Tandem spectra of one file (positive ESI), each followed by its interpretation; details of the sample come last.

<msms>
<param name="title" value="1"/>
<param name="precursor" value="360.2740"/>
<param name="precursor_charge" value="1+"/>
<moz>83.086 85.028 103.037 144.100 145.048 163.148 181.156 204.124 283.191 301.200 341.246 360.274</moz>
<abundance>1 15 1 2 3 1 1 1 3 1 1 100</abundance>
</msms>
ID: Level 3: CAR 12:0;O | C19H37NO5 | [M+H]+. The places of the oxygens and of any double bond are not determined. RT = 380 s.
Peak formulas, by exact mass: m/z 360.274 precursor; m/z 301.200 C16H29O5+; m/z 283.191 C16H27O4+; m/z 181.156 C12H21O+; m/z 145.048 C6H9O4+; m/z 144.100 C7H14NO2+; m/z 103.037 C4H7O3+; m/z 85.028 C4H5O2+; m/z 83.086 C6H11+

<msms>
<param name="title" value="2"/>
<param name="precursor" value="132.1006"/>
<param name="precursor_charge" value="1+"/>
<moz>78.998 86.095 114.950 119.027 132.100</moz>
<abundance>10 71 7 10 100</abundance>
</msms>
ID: Likely formula C6H13NO2 ([M+H]+, ion C6H14NO2+). (p = 0.92). RT = 409 s.
Peak formulas, by exact mass: m/z 132.100 precursor; m/z 86.095 C5H12N+
Ranked candidates for C6H13NO2 [M+H]+: Isoleucine, CCC(C)C(N)C(=O)O 0.30; Leucine, CC(C)CC(N)C(=O)O 0.04; none of these 0.66

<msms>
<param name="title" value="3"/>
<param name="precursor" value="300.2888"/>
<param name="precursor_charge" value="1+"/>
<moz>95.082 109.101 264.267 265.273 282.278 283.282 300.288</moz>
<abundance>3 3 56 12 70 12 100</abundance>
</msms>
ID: Likely formula C18H37NO2 ([M+H]+, ion C18H38NO2+). (p = 0.94). RT = 372 s.
Peak formulas, by exact mass: m/z 300.288 precursor; m/z 282.278 C18H36NO+; m/z 264.267 C18H34N+; m/z 109.101 C8H13+

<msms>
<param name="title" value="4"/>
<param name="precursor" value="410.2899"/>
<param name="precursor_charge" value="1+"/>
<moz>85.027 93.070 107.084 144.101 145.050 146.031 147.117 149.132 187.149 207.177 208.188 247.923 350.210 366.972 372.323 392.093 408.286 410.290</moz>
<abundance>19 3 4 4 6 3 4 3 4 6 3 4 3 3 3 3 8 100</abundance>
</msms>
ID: acylcarnitine; CAR 16:3;O; C23H39NO5; [M+H]+. The places of the oxygens and of any double bond are not determined. RT = 402 s.
Peak formulas, by exact mass: m/z 410.290 precursor; m/z 149.132 C11H17+; m/z 144.101 C7H14NO2+; m/z 107.084 C8H11+; m/z 93.070 C7H9+; m/z 85.027 C4H5O2+

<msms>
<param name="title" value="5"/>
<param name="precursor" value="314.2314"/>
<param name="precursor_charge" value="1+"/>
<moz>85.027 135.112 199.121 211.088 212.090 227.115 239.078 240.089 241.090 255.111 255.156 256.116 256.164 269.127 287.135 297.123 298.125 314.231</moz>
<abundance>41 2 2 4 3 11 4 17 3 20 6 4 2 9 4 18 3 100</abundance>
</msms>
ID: Level 3: CAR 10:1 | C17H31NO4 | [M+H]+. Double-bond position and branching are not determined. RT = 358 s.
Peak formulas, by exact mass: m/z 314.231 precursor; m/z 255.156 C14H23O4+; m/z 85.027 C4H5O2+

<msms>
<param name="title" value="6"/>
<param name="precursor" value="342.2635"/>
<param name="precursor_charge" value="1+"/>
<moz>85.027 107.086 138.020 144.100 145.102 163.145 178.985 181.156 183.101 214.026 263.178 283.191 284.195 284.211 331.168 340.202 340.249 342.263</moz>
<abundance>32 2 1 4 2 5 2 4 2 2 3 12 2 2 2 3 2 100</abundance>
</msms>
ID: CAR 12:1, C19H35NO4, [M+H]+; acylcarnitine by its class-specific fragments. Double-bond position and branching are not determined. RT = 402 s.
Peak formulas, by exact mass: m/z 342.263 precursor; m/z 283.191 C16H27O4+; m/z 183.101 C10H15O3+; m/z 181.156 C12H21O+; m/z 163.145 C12H19+; m/z 144.100 C7H14NO2+; m/z 107.086 C8H11+; m/z 85.027 C4H5O2+

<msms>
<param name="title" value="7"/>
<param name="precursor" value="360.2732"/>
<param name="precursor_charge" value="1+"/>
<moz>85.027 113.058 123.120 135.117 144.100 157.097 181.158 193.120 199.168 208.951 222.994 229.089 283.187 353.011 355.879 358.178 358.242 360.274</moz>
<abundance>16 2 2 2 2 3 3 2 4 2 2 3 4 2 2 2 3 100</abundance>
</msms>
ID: [M+H]+ of CAR 12:0;O, C19H37NO5 (rule-based lipid annotation). Only the carbons, unsaturation and extra oxygens of the chain are known. RT = 350 s.
Peak formulas, by exact mass: m/z 360.274 precursor; m/z 283.187 C16H27O4+; m/z 199.168 C12H23O2+; m/z 193.120 C12H17O2+; m/z 181.158 C12H21O+; m/z 144.100 C7H14NO2+; m/z 113.058 C6H9O2+; m/z 85.027 C4H5O2+

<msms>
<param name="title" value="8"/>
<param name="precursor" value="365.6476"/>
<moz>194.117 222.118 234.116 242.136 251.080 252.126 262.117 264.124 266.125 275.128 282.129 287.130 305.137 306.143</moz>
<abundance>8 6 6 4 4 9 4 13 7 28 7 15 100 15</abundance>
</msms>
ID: No annotation. RT = 362 s

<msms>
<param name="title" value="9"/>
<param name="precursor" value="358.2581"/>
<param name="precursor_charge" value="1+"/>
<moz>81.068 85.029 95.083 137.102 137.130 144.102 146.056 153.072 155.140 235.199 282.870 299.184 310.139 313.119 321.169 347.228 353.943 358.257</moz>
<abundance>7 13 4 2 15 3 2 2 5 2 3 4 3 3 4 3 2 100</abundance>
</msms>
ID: [M+H]+ of CAR 12:1;O, C19H35NO5 (rule-based lipid annotation). RT = 358 s.
Peak formulas, by exact mass: m/z 358.257 precursor; m/z 299.184 C16H27O5+; m/z 155.140 C10H19O+; m/z 144.102 C7H14NO2+; m/z 137.130 C10H17+; m/z 85.029 C4H5O2+; m/z 81.068 C6H9+

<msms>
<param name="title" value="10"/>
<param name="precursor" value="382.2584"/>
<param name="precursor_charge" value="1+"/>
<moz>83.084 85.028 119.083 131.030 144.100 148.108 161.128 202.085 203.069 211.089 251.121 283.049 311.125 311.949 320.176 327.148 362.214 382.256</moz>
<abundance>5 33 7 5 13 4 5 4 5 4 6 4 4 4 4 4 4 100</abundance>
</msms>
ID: [M+H]+ of CAR 14:3;O, C21H35NO5 (rule-based lipid annotation). RT = 365 s.
Peak formulas, by exact mass: m/z 382.256 precursor; m/z 203.069 C12H11O3+; m/z 202.085 C12H12NO2+; m/z 144.100 C7H14NO2+; m/z 85.028 C4H5O2+; m/z 83.084 C6H11+

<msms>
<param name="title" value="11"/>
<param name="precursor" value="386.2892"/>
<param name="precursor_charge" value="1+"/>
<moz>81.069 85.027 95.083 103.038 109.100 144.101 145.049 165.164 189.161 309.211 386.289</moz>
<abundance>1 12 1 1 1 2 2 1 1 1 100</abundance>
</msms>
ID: Level 3: CAR 14:1;O | C21H39NO5 | [M+H]+. The places of the oxygens and of any double bond are not determined. RT = 410 s.
Peak formulas, by exact mass: m/z 386.289 precursor; m/z 189.161 C14H21+; m/z 165.164 C12H21+; m/z 145.049 C6H9O4+; m/z 144.101 C7H14NO2+; m/z 109.100 C8H13+; m/z 103.038 C4H7O3+; m/z 85.027 C4H5O2+; m/z 81.069 C6H9+

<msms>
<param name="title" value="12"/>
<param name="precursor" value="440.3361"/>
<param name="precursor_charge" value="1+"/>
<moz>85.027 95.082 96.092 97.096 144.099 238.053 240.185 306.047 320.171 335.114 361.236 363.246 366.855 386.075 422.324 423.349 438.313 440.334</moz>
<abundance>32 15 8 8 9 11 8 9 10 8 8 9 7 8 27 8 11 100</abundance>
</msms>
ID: [M+H]+ of CAR 18:2;O, C25H45NO5 (rule-based lipid annotation). RT = 409 s.
Peak formulas, by exact mass: m/z 440.334 precursor; m/z 422.324 C25H44NO4+; m/z 144.099 C7H14NO2+; m/z 85.027 C4H5O2+

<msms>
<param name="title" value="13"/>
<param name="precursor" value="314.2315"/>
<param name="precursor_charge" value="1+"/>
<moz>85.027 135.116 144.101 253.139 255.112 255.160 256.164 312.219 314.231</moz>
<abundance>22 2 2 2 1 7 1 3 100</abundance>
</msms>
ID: Fragments are those of a acylcarnitine. Mass fits CAR 10:1, C17H31NO4, as [M+H]+. Double-bond position and branching are not determined. RT = 352 s.
Peak formulas, by exact mass: m/z 314.231 precursor; m/z 144.101 C7H14NO2+; m/z 135.116 C10H15+; m/z 85.027 C4H5O2+

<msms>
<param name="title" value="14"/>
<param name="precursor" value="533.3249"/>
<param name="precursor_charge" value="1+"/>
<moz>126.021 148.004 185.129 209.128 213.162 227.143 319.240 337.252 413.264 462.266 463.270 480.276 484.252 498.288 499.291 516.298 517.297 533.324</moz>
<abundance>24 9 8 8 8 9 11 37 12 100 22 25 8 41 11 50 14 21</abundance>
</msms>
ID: [M+NH4]+ of C26H45NO7S. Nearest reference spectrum Taurocholic acid, CC(CCC(O)=NCCS(=O)(=O)O)C1CCC2C3C(O)CC4CC(O)CCC4(C)C3CC(O)C12C; the fit is partial, so an isomer is as likely. RT = 356 s.
Peak formulas, by exact mass: m/z 533.324 precursor; m/z 516.298 C26H46NO7S+; m/z 498.288 C26H44NO6S+; m/z 480.276 C26H42NO5S+; m/z 462.266 C26H40NO4S+; m/z 213.162 C16H21+; m/z 209.128 C11H17N2O2+; m/z 185.129 C9H17N2O2+; m/z 126.021 C2H8NO3S+

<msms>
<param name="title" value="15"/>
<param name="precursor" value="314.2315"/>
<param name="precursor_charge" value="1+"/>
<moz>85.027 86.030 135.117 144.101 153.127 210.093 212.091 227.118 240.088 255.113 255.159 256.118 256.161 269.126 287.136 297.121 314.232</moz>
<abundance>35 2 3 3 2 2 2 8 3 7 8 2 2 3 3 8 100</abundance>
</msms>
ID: Lipid: CAR 10:1 (C17H31NO4, [M+H]+). RT = 359 s.
Peak formulas, by exact mass: m/z 314.232 precursor; m/z 255.159 C14H23O4+; m/z 153.127 C10H17O+; m/z 144.101 C7H14NO2+; m/z 135.117 C10H15+; m/z 85.027 C4H5O2+

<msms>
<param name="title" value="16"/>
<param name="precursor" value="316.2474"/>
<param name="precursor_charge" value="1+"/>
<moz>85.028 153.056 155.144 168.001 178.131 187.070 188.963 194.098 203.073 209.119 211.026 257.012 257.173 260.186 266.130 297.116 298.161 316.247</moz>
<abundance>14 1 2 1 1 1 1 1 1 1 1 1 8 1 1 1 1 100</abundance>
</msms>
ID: The ion is C17H34NO4+. (p = 0.99). RT = 384 s.
Peak formulas, by exact mass: m/z 316.247 precursor; m/z 260.186 C13H26NO4+; m/z 257.173 C14H25O4+; m/z 85.028 C4H5O2+

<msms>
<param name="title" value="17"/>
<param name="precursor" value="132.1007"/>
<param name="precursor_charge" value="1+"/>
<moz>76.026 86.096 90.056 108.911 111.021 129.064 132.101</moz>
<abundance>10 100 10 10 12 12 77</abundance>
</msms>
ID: Likely formula C6H13NO2 ([M+H]+, ion C6H14NO2+). (p = 0.97). RT = 406 s.
Peak formulas, by exact mass: m/z 132.101 precursor; m/z 86.096 C5H12N+
Ranked candidates for C6H13NO2 [M+H]+: Isoleucine, CCC(C)C(N)C(=O)O 0.24; Leucine, CC(C)CC(N)C(=O)O 0.05; 2-(propylamino)propanoic acid, CCCNC(C)C(=O)O 0.04; none of these 0.67

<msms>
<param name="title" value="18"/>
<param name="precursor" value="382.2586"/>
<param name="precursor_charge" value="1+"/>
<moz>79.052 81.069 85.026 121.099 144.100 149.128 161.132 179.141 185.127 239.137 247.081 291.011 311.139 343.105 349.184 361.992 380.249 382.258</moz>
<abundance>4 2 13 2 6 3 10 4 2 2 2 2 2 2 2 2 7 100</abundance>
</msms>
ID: Lipid: CAR 14:3;O (C21H35NO5, [M+H]+). RT = 363 s.
Peak formulas, by exact mass: m/z 382.258 precursor; m/z 179.141 C12H19O+; m/z 161.132 C12H17+; m/z 144.100 C7H14NO2+; m/z 85.026 C4H5O2+; m/z 81.069 C6H9+

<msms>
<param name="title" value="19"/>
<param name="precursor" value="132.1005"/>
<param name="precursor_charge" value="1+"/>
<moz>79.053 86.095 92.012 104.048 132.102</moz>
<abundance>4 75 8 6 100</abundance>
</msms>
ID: Likely formula C6H13NO2 ([M+H]+, ion C6H14NO2+). (p = 0.91). RT = 374 s.
Peak formulas, by exact mass: m/z 132.102 precursor; m/z 86.095 C5H12N+; m/z 79.053 C6H7+
Ranked candidates for C6H13NO2 [M+H]+: Isoleucine, CCC(C)C(N)C(=O)O 0.30; Leucine, CC(C)CC(N)C(=O)O 0.05; none of these 0.65

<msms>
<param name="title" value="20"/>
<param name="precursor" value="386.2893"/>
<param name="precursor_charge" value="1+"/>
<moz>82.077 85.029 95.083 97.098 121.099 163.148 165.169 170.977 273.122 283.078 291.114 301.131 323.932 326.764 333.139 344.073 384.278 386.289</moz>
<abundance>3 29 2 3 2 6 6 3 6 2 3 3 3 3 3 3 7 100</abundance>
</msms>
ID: Level 3: CAR 14:1;O | C21H39NO5 | [M+H]+. The places of the oxygens and of any double bond are not determined. RT = 405 s.
Peak formulas, by exact mass: m/z 386.289 precursor; m/z 163.148 C12H19+; m/z 121.099 C9H13+; m/z 85.029 C4H5O2+

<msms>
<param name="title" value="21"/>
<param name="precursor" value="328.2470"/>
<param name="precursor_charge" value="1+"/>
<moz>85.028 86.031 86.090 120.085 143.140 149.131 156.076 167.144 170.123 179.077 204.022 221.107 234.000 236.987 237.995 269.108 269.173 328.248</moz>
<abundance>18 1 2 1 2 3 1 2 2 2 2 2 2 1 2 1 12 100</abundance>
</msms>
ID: The ion is C18H34NO4+. Likely class: Fatty Acyls. (p = 0.98). RT = 382 s.
Peak formulas, by exact mass: m/z 328.248 precursor; m/z 269.173 C15H25O4+; m/z 149.131 C11H17+; m/z 85.028 C4H5O2+

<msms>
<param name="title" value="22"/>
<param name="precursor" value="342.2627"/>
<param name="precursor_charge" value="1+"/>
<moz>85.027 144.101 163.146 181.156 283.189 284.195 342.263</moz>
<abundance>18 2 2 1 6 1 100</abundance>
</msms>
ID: Lipid: CAR 12:1 (C19H35NO4, [M+H]+). RT = 403 s.
Peak formulas, by exact mass: m/z 342.263 precursor; m/z 283.189 C16H27O4+; m/z 181.156 C12H21O+; m/z 163.146 C12H19+; m/z 144.101 C7H14NO2+; m/z 85.027 C4H5O2+

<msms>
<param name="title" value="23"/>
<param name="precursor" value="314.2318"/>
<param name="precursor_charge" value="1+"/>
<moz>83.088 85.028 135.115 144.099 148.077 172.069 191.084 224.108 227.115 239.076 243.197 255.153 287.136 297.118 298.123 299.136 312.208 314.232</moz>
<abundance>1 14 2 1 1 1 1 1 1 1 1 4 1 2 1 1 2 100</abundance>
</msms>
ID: The ion is C17H32NO4+. (p = 0.99). RT = 351 s.
Peak formulas, by exact mass: m/z 314.232 precursor; m/z 144.099 C7H14NO2+; m/z 135.115 C10H15+; m/z 85.028 C4H5O2+

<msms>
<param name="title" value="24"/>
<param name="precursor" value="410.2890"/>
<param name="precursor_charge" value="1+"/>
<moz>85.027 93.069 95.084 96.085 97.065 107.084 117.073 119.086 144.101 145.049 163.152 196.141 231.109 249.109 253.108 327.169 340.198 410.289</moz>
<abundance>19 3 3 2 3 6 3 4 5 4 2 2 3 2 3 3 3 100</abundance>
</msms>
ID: CAR 16:3;O, C23H39NO5, [M+H]+; acylcarnitine by its class-specific fragments. The places of the oxygens and of any double bond are not determined. RT = 404 s.
Peak formulas, by exact mass: m/z 410.289 precursor; m/z 145.049 C6H9O4+; m/z 144.101 C7H14NO2+; m/z 107.084 C8H11+; m/z 97.065 C6H9O+; m/z 95.084 C7H11+; m/z 93.069 C7H9+; m/z 85.027 C4H5O2+

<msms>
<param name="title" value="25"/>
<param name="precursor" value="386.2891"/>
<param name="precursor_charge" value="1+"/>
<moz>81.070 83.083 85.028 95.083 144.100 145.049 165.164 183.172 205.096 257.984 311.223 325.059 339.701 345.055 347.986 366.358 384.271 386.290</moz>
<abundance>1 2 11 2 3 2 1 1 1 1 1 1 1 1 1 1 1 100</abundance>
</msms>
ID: CAR 14:1;O, C21H39NO5, [M+H]+; acylcarnitine by its class-specific fragments. RT = 402 s.
Peak formulas, by exact mass: m/z 386.290 precursor; m/z 183.172 C12H23O+; m/z 145.049 C6H9O4+; m/z 144.100 C7H14NO2+; m/z 85.028 C4H5O2+; m/z 81.070 C6H9+

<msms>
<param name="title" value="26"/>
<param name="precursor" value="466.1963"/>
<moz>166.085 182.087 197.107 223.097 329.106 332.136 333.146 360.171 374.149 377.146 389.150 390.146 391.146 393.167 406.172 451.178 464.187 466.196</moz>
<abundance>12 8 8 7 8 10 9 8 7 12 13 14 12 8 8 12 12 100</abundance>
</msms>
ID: No confident match or formula. RT = 365 s

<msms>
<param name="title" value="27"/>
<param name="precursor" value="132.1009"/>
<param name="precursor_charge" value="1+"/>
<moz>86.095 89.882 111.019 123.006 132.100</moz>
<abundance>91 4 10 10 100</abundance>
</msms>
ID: Likely formula C6H13NO2 ([M+H]+, ion C6H14NO2+). Likely class: Carboxylic acids and derivatives. (p = 0.93). RT = 372 s.
Peak formulas, by exact mass: m/z 132.100 precursor; m/z 86.095 C5H12N+
Ranked candidates for C6H13NO2 [M+H]+: Isoleucine, CCC(C)C(N)C(=O)O 0.30; Leucine, CC(C)CC(N)C(=O)O 0.04; none of these 0.66

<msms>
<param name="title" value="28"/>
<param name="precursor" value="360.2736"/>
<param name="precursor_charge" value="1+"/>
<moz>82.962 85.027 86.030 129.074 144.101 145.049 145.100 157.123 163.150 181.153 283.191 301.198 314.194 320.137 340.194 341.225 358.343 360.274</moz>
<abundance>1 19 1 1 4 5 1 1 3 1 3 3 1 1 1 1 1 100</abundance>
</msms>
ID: Fragments are those of a acylcarnitine. Mass fits CAR 12:0;O, C19H37NO5, as [M+H]+. Only the carbons, unsaturation and extra oxygens of the chain are known. RT = 383 s.
Peak formulas, by exact mass: m/z 360.274 precursor; m/z 301.198 C16H29O5+; m/z 145.100 C11H13+; m/z 145.049 C6H9O4+; m/z 144.101 C7H14NO2+; m/z 85.027 C4H5O2+

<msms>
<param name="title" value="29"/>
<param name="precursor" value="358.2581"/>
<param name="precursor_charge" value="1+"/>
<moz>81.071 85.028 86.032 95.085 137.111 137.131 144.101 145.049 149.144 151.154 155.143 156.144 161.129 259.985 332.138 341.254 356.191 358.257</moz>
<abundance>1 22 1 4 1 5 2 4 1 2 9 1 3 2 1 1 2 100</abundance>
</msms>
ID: [M+H]+ of CAR 12:1;O, C19H35NO5 (rule-based lipid annotation). Only the carbons, unsaturation and extra oxygens of the chain are known. RT = 356 s.
Peak formulas, by exact mass: m/z 358.257 precursor; m/z 155.143 C10H19O+; m/z 145.049 C6H9O4+; m/z 144.101 C7H14NO2+; m/z 137.131 C10H17+; m/z 95.085 C7H11+; m/z 85.028 C4H5O2+

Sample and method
Organism or sample type: Mus musculus
Mass spectrometer: maXis
Sample: health: autism spectrum disorder model
Data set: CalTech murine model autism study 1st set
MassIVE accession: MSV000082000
